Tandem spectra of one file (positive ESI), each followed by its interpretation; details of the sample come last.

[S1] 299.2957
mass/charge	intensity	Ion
299.2942	17	precursor
283.2992	7
281.2835	31	C19H37O+ (H2O lost)
263.2738	37	C19H35+ (2 H2O lost)
263.2370	7
151.1468	14	C11H19+
137.1320	28	C10H17+
125.1324	20	C9H17+
123.1160	58	C9H15+
111.1173	51	C8H15+
110.1040	10
109.1018	80	C8H13+
97.1005	72	C7H13+
96.0888	21
95.0857	100	C7H11+
83.0843	45
82.0721	8
81.0691	63	C6H9+
Annotation: The ion is C19H39O2+. Estimated probability 1.00. Observed at 417 s.

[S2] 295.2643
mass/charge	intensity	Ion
295.2638	100	precursor
114.0637	5
113.0597	72	C6H9O2+
95.0490	13	C6H7O+
87.0441	8	C4H7O2+
81.0704	3	C6H9+
Annotation: The ion is C19H35O2+. Estimated probability 0.99. Observed at 410 s.

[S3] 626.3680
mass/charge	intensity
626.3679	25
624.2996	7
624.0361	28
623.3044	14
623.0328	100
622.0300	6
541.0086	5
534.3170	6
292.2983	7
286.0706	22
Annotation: Unknown. Observed at 360 s.

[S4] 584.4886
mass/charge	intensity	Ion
582.8798	6
558.0111	7
344.2810	14	C19H38NO4+
327.2721	21
326.2695	100	C19H36NO3+
291.2153	5	C15H31O5+
280.2645	4	C18H34NO+
233.1741	13	C12H25O4+
175.1332	32	C9H19O3+
146.1126	6
117.0904	24	C6H13O2+
115.0752	5	C6H11O2+
99.0813	6
97.0645	4	C6H9O+
76.0386	13	C2H6NO2+
Annotation: C34H66NO6+; most likely C34H65NO6 as [M+H]+. No structure assigned. Likely class: Carboxylic acids and derivatives. Estimated probability 0.93. Observed at 555 s.
Candidates for C34H65NO6 [M+H]+, with the chance of each: CC(C)CCCCCCCCCCCC(CC(=O)NCC(=O)O)OC(=O)CC(O)CCCCCCCCCC(C)C (in silico), p=0.19; not listed, p=0.81

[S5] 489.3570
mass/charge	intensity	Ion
472.3547	10
471.3442	8	C30H47O4+ (H2O lost)
453.3324	12	C30H45O3+ (2 H2O lost)
373.2751	13	C24H37O3+
357.2706	16
356.2678	13
355.2617	100	C24H35O2+
337.2492	22
319.2470	8	C17H35O5+
310.2627	13
309.2569	38	C23H33+
202.1307	7
199.1520	13
178.0848	8
163.1458	8
159.1175	11	C12H15+
145.1033	7
123.1185	14
Annotation: The ion is C30H49O5+. Likely class: Steroids and steroid derivatives. Estimated probability 0.99. Observed at 439 s.
Candidates for C30H48O5 [M+H]+, with the chance of each: COC(=O)CCC(C)C1CCC2C3C(=O)CC4CC(OC5CCCCO5)CCC4(C)C3CCC12C, p=0.21; COC(=O)CCC(C)C1CCC2C3CC(OC4CCCCO4)C4CC(=O)CCC4(C)C3CCC12C, p=0.05; not listed, p=0.74

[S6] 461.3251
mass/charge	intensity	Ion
445.3214	10
443.3153	32	C28H43O4+ (H2O lost)
357.2710	10
356.2653	32
355.2628	100	C24H35O2+
337.2628	23
319.2449	11
309.2571	60	C23H33+
245.1577	10
215.1775	21
202.1726	12
201.1627	13	C15H21+
175.1507	15
165.0926	13
163.1495	14
159.1191	12
145.1037	23
127.1138	10
Annotation: The ion is C28H45O5+. Likely class: Steroids and steroid derivatives. Estimated probability 1.00. Observed at 404 s.

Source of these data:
Species: Homo sapiens
Mass spectrometer: maXis
Study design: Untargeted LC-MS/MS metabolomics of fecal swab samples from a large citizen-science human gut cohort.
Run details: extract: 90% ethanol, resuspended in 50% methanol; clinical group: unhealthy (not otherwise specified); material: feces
Data set: AmericanGut3K dataset
